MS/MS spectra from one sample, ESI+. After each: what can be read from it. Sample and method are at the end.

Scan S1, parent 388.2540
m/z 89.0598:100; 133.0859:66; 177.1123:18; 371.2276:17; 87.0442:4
C16H34O9, seen as [M+NH4]+; assigned to Octaethylene glycol, OCCOCCOCCOCCOCCOCCOCCOCCO. Class: Organooxygen compounds. Confidence 0.90. Eluted at 2.5 min.
Candidates for C16H34O9 [M+NH4]+, with the chance of each: Octaethylene glycol, OCCOCCOCCOCCOCCOCCOCCOCCO, p=0.90; something else, p=0.10
Peak formulas, by exact mass: 87.0442: C4H7O2+; 89.0598: C4H9O2+ (piece *CCOCCO); 133.0859: C6H13O3+ (piece *CCOCCOCCO); 177.1123: C8H17O4+ (piece *CCOCCOCCOCCO); 371.2276: C16H35O9+ (NH3 lost)

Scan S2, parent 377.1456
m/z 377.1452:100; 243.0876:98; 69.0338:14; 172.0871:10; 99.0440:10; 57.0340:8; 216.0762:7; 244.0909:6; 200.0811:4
[M+H]+ of Riboflavin (C17H20N4O6); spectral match. C(O)(CO)C(O)C(O)Cn1c2nc(=O)[nH]c(=O)c-2nc2cc(C)c(C)cc21. Belongs to Pteridines and derivatives. Eluted at 2.5 min.
Peak formulas, by exact mass: 57.0340: C3H5O+; 69.0338: C4H5O+; 99.0440: C5H7O2+; 172.0871: C10H10N3+; 200.0811: C11H10N3O+; 216.0762: C11H10N3O2+; 243.0876: C12H11N4O2+ (piece *n1c2nc(=O)[nH]c(=O)c-2nc2cc(C)c(C)cc21); 377.1452: precursor

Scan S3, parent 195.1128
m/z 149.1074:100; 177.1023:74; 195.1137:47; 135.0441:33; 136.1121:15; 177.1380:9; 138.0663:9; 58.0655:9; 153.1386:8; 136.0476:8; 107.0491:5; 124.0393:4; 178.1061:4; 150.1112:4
Ion formula C10H15N2O2+; adduct and structure open. Confidence 0.99. Eluted at 2.5 min.
Candidates for C10H14N2O2 [M+H]+, with the chance of each: 3-ethyl-4-(1H-imidazol-5-ylmethyl)oxolan-2-one, CCC1C(=O)OCC1Cc1cnc[nH]1, p=0.11; Laccarin, CC(O)=C1C(O)=NC2C1=NCCC2C, p=0.07; 3-(4,5,6,7-tetrahydro-1H-benzimidazol-2-yl)propanoic acid, O=C(O)CCc1nc2c([nH]1)CCCC2, p=0.04; something else, p=0.78
Peak formulas, by exact mass: 58.0655: C3H8N+; 107.0491: C7H7O+ (C3H8N2O lost); 124.0393: C6H6NO2+ (C4H9N lost); 135.0441: C8H7O2+ (C2H8N2 lost); 136.1121: C9H14N+ (CHNO2 lost); 149.1074: C9H13N2+ (CH2O2 lost); 177.1023: C10H13N2O+ (H2O lost); 195.1137: precursor

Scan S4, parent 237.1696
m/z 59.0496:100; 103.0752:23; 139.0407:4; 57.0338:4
C11H25O5+; most likely C11H24O5 as [M+H]+. No structure assigned. Class: Organooxygen compounds. Confidence 0.98. Eluted at 2.5 min.
Peak formulas, by exact mass: 57.0338: C3H5O+; 59.0496: C3H7O+; 103.0752: C5H11O2+

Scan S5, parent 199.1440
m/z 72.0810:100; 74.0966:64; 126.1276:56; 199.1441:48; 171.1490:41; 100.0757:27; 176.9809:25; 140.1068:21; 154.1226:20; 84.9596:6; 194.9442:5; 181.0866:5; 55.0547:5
Ion formula C10H19N2O2+; adduct and structure open. Confidence 1.00. Eluted at 2.5 min.
Candidates for C10H18N2O2 [M+H]+, with the chance of each: 3,6-Diisopropylpiperazine-2,5-dione, CC(C)C1NC(=O)C(C(C)C)NC1=O, p=0.16; something else, p=0.84
Peak formulas, by exact mass: 55.0547: C4H7+; 72.0810: C4H10N+; 74.0966: C4H12N+; 100.0757: C5H10NO+ (C5H9NO lost); 126.1276: C8H16N+ (C2H3NO2 lost); 140.1068: C8H14NO+ (C2H5NO lost); 154.1226: C9H16NO+ (CH3NO lost); 171.1490: C9H19N2O+ (CO lost); 199.1441: precursor

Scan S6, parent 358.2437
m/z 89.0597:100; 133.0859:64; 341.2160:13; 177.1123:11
C15H36NO8+; most likely C15H32O8 as [M+NH4]+. No structure assigned. Class: Organooxygen compounds. Confidence 0.99. Eluted at 2.6 min.
Candidates for C15H32O8 [M+NH4]+, with the chance of each: COCCOCCOCCOCCOCCOCCOCCO, p=0.30; OCCCOCCOCCOCCOCCOCCOCCO, p=0.19; CC(O)COCCOCCOCCOCCOCCOCCO, p=0.17; CC(CO)OCCOCCOCCOCCOCCOCCO (in silico), p=0.03; something else, p=0.31
Peak formulas, by exact mass: 89.0597: C4H9O2+; 133.0859: C6H13O3+; 177.1123: C8H17O4+; 341.2160: C15H33O8+ (NH3 lost)

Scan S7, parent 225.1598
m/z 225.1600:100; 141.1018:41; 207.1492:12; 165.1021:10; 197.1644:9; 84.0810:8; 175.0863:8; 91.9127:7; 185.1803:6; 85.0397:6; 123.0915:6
Ion formula C12H21N2O2+; adduct and structure open. Confidence 0.92. Eluted at 2.6 min.
Peak formulas, by exact mass: 84.0810: C5H10N+; 85.0397: C3H5N2O+; 123.0915: C7H11N2+; 141.1018: C7H13N2O+ (C5H8O lost); 165.1021: C9H13N2O+ (C3H8O lost); 197.1644: C11H21N2O+ (CO lost); 207.1492: C12H19N2O+ (H2O lost); 225.1600: precursor

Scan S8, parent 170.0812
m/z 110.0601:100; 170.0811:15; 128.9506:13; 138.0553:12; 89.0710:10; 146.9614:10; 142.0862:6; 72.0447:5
Ion formula C8H12NO3+; adduct and structure open. Confidence 1.00. Eluted at 2.6 min.
Peak formulas, by exact mass: 72.0447: C3H6NO+ (C5H6O2 lost); 110.0601: C6H8NO+ (C2H4O2 lost); 138.0553: C7H8NO2+ (CH4O lost); 142.0862: C7H12NO2+ (CO lost); 170.0811: precursor

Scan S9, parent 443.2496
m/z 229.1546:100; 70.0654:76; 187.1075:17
C20H35N4O7+; most likely C20H34N4O7 as [M+H]+. No structure assigned. Confidence 1.00. Eluted at 2.6 min.
Candidates for C20H34N4O7 [M+H]+, with the chance of each: CC(C)CC(NC(=O)C1CCCN1C(=O)C(NC(=O)C(N)CC(=O)O)C(C)C)C(=O)O (in silico), p=0.07; CCC(C)C(NC(=O)C1CCCN1C(=O)C(NC(=O)C(N)CC(=O)O)C(C)C)C(=O)O (in silico), p=0.04; something else, p=0.89
Peak formulas, by exact mass: 70.0654: C4H8N+; 187.1075: C8H15N2O3+; 229.1546: C11H21N2O3+

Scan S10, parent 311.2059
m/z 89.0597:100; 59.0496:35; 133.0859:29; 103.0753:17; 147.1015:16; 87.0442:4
C14H31O7+; most likely C14H30O7 as [M+H]+. No structure assigned. Class: Organooxygen compounds. Confidence 0.99. Eluted at 2.7 min.
Candidates for C14H30O7 [M+H]+, with the chance of each: CC(O)COC(C)COCCOCCOCCOCCO (in silico), p=0.08; CC(CO)OCC(C)OCCOCCOCCOCCO (in silico), p=0.07; CC(O)COCCOCCOCCOCCOCC(C)O (in silico), p=0.03; something else, p=0.82
Peak formulas, by exact mass: 59.0496: C3H7O+; 87.0442: C4H7O2+; 89.0597: C4H9O2+; 103.0753: C5H11O2+; 133.0859: C6H13O3+; 147.1015: C7H15O3+

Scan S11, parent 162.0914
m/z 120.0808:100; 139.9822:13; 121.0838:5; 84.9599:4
Ion formula C10H12NO+; adduct and structure open. Confidence 1.00. Eluted at 2.7 min.
Peak formulas, by exact mass: 120.0808: C8H10N+ (C2H2O lost)

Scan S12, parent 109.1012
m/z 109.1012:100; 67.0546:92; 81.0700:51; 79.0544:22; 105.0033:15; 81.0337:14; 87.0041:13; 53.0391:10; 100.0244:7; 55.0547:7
Ion formula C8H13+; adduct and structure open. May be an in-source fragment. Confidence 1.00. Eluted at 2.7 min.
Peak formulas, by exact mass: 53.0391: C4H5+ (C4H8 lost); 55.0547: C4H7+ (C4H6 lost); 67.0546: C5H7+ (C3H6 lost); 79.0544: C6H7+ (C2H6 lost); 81.0700: C6H9+ (C2H4 lost); 109.1012: precursor

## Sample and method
Organism or sample type: Homo sapiens
MS platform: Q Exactive
Study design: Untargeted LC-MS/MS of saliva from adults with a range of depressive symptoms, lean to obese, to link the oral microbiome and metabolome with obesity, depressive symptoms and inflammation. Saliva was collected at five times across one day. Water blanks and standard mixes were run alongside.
Material: saliva
Time: waking
Extract: 80% methanol
Study: SEED - Saliva Dataset
Accession: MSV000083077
